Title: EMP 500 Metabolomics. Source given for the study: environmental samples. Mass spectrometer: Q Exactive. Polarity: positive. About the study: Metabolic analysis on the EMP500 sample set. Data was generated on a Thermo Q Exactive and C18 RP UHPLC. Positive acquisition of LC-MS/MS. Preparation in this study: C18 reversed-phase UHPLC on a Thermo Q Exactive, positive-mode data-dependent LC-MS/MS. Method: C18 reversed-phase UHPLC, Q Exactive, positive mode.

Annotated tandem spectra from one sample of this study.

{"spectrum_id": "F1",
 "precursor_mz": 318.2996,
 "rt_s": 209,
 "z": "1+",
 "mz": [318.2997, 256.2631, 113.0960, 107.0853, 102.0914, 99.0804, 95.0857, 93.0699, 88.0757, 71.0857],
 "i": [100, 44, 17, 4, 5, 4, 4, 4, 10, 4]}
Ion formula probably C18H40NO3+.
Peaks:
  71.0857: C5H11+
  93.0699: C7H9+
  95.0857: C7H11+
  99.0804: C6H11O+
  107.0853: C8H11+
  113.0960: C7H13O+
  256.2631: C16H34NO+ loss of C2H6O2
  318.2997: C18H40NO3+ (precursor)

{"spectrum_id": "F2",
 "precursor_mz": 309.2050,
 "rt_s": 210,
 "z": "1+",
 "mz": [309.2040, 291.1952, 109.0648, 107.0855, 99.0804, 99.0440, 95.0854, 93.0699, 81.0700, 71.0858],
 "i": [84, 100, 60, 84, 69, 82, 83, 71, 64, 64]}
The ion is C18H29O4+.
Peaks:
  71.0858: C5H11+
  81.0700: C6H9+
  93.0699: C7H9+
  95.0854: C7H11+
  99.0440: C5H7O2+
  99.0804: C6H11O+
  107.0855: C8H11+
  109.0648: C7H9O+
  291.1952: C18H27O3+ loss of H2O
  309.2040: C18H29O4+ (precursor)

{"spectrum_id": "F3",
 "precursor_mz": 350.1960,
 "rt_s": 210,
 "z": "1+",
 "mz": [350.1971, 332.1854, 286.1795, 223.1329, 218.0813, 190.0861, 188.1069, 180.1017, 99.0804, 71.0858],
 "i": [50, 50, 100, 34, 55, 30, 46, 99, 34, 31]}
Likely formula C19H27NO5 ([M+H]+, ion C19H28NO5+).
Peaks:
  71.0858: C5H11+
  99.0804: C6H11O+
  180.1017: C10H14NO2+ loss of C9H14O3
  188.1069: C12H14NO+ loss of C7H14O4
  190.0861: C11H12NO2+ loss of C8H16O3
  218.0813: C12H12NO3+ loss of C7H16O2
  223.1329: C13H19O3+ loss of C6H9NO2
  286.1795: C18H24NO2+ loss of CH2O2 + H2O
  332.1854: C19H26NO4+ loss of H2O
  350.1971: C19H28NO5+ (precursor)

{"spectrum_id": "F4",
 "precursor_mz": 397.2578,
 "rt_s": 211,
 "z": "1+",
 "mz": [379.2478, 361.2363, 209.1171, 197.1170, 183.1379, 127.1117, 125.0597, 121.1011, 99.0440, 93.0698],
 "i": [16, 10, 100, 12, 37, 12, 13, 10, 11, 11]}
The ion is C22H37O6+.
Peaks:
  93.0698: C7H9+
  99.0440: C5H7O2+
  121.1011: C9H13+
  125.0597: C7H9O2+
  127.1117: C8H15O+
  183.1379: C11H19O2+
  197.1170: C11H17O3+
  209.1171: C12H17O3+ loss of C10H20O3
  361.2363: C22H33O4+ loss of 2 H2O
  379.2478: C22H35O5+ loss of H2O

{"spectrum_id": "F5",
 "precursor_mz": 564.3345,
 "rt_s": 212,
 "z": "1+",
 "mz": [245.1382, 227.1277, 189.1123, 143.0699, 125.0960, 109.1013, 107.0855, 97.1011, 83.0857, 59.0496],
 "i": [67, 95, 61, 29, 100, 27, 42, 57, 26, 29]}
Likely formula C27H46O11 ([M+NH4]+, ion C27H50NO11+).
Peaks:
  59.0496: C3H7O+
  83.0857: C6H11+
  97.1011: C7H13+
  107.0855: C8H11+
  109.1013: C8H13+
  125.0960: C8H13O+
  143.0699: C7H11O3+
  189.1123: C9H17O4+
  227.1277: C12H19O4+
  245.1382: C12H21O5+

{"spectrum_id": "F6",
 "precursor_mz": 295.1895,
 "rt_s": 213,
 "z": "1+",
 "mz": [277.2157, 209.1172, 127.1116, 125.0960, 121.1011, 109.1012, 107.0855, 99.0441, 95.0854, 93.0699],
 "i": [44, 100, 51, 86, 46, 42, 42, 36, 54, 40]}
Precursor ion composition C17H27O4+; no structure assigned.
Peaks:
  93.0699: C7H9+
  95.0854: C7H11+
  99.0441: C5H7O2+ loss of C12H20O2
  107.0855: C8H11+ loss of C9H16O4
  109.1012: C8H13+ loss of C9H14O4
  121.1011: C9H13+ loss of C8H14O4
  125.0960: C8H13O+ loss of C9H14O3
  127.1116: C8H15O+ loss of C9H12O3
  209.1172: C12H17O3+ loss of C5H10O

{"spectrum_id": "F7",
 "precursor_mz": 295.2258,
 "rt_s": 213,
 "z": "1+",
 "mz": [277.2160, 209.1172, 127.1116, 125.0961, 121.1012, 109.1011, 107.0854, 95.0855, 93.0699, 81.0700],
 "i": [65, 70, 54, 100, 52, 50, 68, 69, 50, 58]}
The ion is C18H31O3+.
Peaks:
  81.0700: C6H9+
  93.0699: C7H9+
  95.0855: C7H11+
  107.0854: C8H11+ loss of C10H20O3
  109.1011: C8H13+ loss of C10H18O3
  121.1012: C9H13+ loss of C9H18O3
  125.0961: C8H13O+ loss of C10H18O2
  127.1116: C8H15O+ loss of C10H16O2
  209.1172: C12H17O3+ loss of C6H14
  277.2160: C18H29O2+ loss of H2O

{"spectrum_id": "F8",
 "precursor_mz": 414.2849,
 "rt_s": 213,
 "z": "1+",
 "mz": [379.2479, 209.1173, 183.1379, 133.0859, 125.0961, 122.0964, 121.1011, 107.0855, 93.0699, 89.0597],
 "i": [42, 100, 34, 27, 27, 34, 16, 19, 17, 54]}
The ion is C22H40NO6+.
Peaks:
  93.0699: C7H9+
  107.0855: C8H11+
  121.1011: C9H13+
  125.0961: C8H13O+
  183.1379: C11H19O2+
  209.1173: C12H17O3+
  379.2479: C22H35O5+ loss of H2O + NH3
